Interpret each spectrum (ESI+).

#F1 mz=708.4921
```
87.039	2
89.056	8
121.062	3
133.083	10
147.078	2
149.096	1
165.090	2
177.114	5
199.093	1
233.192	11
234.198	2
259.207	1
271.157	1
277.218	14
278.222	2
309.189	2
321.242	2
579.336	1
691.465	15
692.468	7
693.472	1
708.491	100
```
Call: Ion formula C36H70NO12+; adduct and structure open. Estimated probability 0.98. Observed at 14.2 min.
Fragment ions: 708.491 C36H70NO12+ precursor; 691.465 C36H67O12+ (NH3 lost); 579.336 C28H51O12+ (C8H19N lost); 321.242 C20H33O3+; 309.189 C14H29O7+; 259.207 C18H27O+; 149.096 C10H13O+

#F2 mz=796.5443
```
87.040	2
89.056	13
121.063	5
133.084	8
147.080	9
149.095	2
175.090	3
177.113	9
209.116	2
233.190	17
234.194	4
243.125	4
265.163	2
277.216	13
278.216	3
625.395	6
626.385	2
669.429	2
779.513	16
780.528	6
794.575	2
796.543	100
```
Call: Ion formula C40H78NO14+; adduct and structure open. Estimated probability 0.96. Observed at 13.8 min.
Fragment ions: 796.543 C40H78NO14+ precursor; 779.513 C40H75O14+ (NH3 lost); 265.163 C12H25O6+; 209.116 C12H17O3+; 149.095 C10H13O+; 147.080 C10H11O+

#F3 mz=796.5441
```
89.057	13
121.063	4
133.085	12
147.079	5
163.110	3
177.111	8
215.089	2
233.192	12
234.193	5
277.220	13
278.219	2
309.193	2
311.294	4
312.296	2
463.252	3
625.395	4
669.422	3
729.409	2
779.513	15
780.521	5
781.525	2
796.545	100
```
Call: Ion formula C40H78NO14+; adduct and structure open. Estimated probability 0.96. Observed at 14.3 min.
Fragment ions: 796.545 C40H78NO14+ precursor; 779.513 C40H75O14+ (NH3 lost); 463.252 C22H39O10+; 311.294 C20H39O2+; 215.089 C10H15O5+; 163.110 C11H15O+; 147.079 C10H11O+

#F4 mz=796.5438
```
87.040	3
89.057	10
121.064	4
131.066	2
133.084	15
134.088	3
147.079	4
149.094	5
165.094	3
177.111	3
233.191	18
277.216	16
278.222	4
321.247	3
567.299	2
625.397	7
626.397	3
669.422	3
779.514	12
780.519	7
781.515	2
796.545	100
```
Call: Ion formula C40H78NO14+; adduct and structure open. Estimated probability 0.96. Observed at 13.8 min.
Fragment ions: 796.545 C40H78NO14+ precursor; 779.514 C40H75O14+ (NH3 lost); 567.299 C26H47O13+; 149.094 C10H13O+; 147.079 C10H11O+

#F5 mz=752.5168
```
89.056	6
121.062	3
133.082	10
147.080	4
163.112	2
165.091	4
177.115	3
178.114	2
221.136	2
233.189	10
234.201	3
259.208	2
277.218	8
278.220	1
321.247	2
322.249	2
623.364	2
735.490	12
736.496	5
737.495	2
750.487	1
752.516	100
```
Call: Ion formula C38H74NO13+; adduct and structure open. Estimated probability 0.99. Observed at 13.2 min.
Fragment ions: 752.516 C38H74NO13+ precursor; 735.490 C38H71O13+ (NH3 lost); 623.364 C30H55O13+ (C8H19N lost); 221.136 C10H21O5+; 163.112 C11H15O+; 147.080 C10H11O+

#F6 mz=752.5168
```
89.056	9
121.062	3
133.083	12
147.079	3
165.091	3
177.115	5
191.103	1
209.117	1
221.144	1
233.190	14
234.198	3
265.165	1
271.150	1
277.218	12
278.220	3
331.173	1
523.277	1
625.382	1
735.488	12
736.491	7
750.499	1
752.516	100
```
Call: Ion formula C38H74NO13+; adduct and structure open. Estimated probability 0.99. Observed at 14.3 min.
Fragment ions: 752.516 C38H74NO13+ precursor; 735.488 C38H71O13+ (NH3 lost); 625.382 C30H57O13+ (C8H17N lost); 523.277 C24H43O12+; 331.173 C16H27O7+; 265.165 C12H25O6+; 209.117 C12H17O3+; 147.079 C10H11O+

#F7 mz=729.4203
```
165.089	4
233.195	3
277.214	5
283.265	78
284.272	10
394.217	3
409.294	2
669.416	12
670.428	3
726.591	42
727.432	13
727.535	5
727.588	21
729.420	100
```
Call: Ion C36H66KO12+, likely [M+K]+ of C36H66O12; structure open. This ion alone may not settle the call. Estimated probability 0.91. Observed at 13.7 min.
Fragment ions: 729.420 C36H66KO12+ precursor; 283.265 C18H35O2+

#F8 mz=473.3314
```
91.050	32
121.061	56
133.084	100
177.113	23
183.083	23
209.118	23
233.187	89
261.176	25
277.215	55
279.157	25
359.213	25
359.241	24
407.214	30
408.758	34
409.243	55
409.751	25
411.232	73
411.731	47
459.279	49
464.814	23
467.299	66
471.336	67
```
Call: No confident match or formula. Observed at 13.9 min.

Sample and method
Acquired on: maXis 4G
Run type: blank
Dataset: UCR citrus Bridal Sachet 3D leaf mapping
